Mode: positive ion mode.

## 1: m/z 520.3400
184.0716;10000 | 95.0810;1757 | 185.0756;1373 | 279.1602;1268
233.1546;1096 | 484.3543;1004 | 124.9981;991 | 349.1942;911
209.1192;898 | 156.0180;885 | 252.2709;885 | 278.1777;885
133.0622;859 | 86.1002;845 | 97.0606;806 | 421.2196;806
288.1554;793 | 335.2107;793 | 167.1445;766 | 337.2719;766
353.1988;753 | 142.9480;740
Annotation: Composition C26H51NO7P+; not identified further. Likely class: Glycerophospholipids. Confidence 0.90. RT 378 s.
Peak formulas, by exact mass: 233.1546 C15H21O2+; 279.1602 C16H23O4+; 288.1554 C10H27NO6P+; 337.2719 C21H37O3+

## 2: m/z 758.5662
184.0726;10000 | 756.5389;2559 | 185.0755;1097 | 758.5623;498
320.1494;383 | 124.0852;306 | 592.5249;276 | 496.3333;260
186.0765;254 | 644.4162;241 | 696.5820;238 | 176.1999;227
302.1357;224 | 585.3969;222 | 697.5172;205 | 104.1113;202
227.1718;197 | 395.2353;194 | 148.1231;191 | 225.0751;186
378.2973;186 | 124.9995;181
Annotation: PC 34:2, C42H80NO8P, [M+H]+; phosphatidylcholine by its class-specific fragments. Only the total of carbons and double bonds is known. RT 720 s.

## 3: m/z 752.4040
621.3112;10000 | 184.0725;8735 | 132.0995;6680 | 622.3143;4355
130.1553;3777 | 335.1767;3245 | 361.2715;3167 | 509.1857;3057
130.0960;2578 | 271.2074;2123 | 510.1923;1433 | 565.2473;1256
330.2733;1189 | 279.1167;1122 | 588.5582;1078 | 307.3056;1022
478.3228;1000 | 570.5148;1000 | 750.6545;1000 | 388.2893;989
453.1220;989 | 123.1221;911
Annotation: C41H51FN9O4+ fits the precursor and fragments; [M+H]+ of C41H50FN9O4. Structure not assigned. RT 594 s.
Peak formulas, by exact mass: 271.2074 C16H28FO2+; 510.1923 C29H25FN5O3+

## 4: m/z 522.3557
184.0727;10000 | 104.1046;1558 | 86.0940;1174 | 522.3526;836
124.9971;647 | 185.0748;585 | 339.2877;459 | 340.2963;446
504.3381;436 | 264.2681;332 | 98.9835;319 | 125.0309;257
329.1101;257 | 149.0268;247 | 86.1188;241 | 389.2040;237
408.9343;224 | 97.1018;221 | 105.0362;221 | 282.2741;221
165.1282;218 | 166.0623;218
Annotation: Composition C26H53NO7P+; not identified further. Likely class: Glycerophospholipids. Confidence 1.00. RT 417 s.
Peak formulas, by exact mass: 339.2877 C21H39O3+; 522.3526 precursor

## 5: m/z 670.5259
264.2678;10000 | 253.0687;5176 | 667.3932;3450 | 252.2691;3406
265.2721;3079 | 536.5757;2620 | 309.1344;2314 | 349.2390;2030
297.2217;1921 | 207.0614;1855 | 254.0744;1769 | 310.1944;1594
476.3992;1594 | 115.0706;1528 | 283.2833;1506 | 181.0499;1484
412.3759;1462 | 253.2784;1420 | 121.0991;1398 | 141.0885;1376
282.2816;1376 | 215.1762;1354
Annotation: Fragments are those of a hexosylceramide. Mass fits HexCer 18:1;O2/14:1, C38H71NO8, as [M+H]+. Double-bond positions are not determined. RT 693 s.
Peak formulas, by exact mass: 181.0499 C9H9O4+; 252.2691 C17H34N+; 253.0687 C12H13O6+; 264.2678 C18H34N+; 297.2217 C21H29O+; 309.1344 C16H21O6+; 310.1944 C21H26O2+•; 412.3759 C25H50NO3+

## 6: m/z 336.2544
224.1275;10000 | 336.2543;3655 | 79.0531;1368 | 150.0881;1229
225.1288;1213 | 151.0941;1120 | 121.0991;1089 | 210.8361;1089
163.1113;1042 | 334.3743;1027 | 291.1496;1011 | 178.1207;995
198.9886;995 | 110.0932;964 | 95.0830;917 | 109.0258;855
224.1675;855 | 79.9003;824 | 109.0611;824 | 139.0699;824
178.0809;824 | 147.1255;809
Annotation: Composition C20H34NO3+; not identified further. Confidence 0.96. RT 501 s.
Peak formulas, by exact mass: 79.0531 C6H7+; 163.1113 C11H15O+; 224.1275 C12H18NO3+; 336.2543 precursor

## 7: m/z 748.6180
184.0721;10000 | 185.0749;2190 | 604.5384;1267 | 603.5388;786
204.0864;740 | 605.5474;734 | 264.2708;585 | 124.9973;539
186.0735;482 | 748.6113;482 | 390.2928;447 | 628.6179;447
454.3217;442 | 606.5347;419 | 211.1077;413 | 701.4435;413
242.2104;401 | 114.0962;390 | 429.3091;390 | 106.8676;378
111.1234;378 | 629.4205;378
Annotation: [M+H]+ of PC O-34:0, C42H86NO7P (rule-based lipid annotation). Only the total of carbons and double bonds is known. RT 547 s.
Peak formulas, by exact mass: 242.2104 C14H28NO2+; 604.5384 C35H75NO4P+; 605.5474 C39H73O4+

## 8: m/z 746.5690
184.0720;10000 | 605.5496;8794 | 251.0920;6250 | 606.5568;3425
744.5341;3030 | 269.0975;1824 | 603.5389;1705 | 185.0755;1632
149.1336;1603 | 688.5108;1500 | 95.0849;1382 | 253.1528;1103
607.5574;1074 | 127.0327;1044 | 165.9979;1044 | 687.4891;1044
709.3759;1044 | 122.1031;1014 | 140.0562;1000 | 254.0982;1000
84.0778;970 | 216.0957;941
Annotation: Composition C41H81NO8P+; not identified further. Likely class: Glycerophospholipids. Confidence 0.99. RT 717 s.
Peak formulas, by exact mass: 95.0849 C7H11+; 140.0562 C3H10NO5+; 251.0920 C13H15O5+; 605.5496 C39H73O4+; 606.5568 C35H77NO4P+

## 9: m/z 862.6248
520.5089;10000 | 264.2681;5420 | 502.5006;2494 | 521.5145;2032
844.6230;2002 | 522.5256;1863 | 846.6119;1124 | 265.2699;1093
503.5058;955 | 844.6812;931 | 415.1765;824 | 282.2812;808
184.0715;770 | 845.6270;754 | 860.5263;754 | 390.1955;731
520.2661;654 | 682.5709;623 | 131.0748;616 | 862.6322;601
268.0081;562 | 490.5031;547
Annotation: Level 3: C46H87NO13 | [M+H]+ | Hex2Cer 18:1;O2/16:0 or isomer. Double-bond positions are not determined. Belongs to dihexosylceramide. RT 635 s.
Peak formulas, by exact mass: 264.2681 C18H34N+; 502.5006 C34H64NO+; 520.5089 C34H66NO2+; 862.6322 precursor

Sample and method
Species named by the depositors: Pseudomonas aeruginosa group
MS platform: maXis
Run details: health: cystic fibrosis; setting: pH 6.5; material: sputum culture in artificial CF medium
Project: WinCF pH Experiments
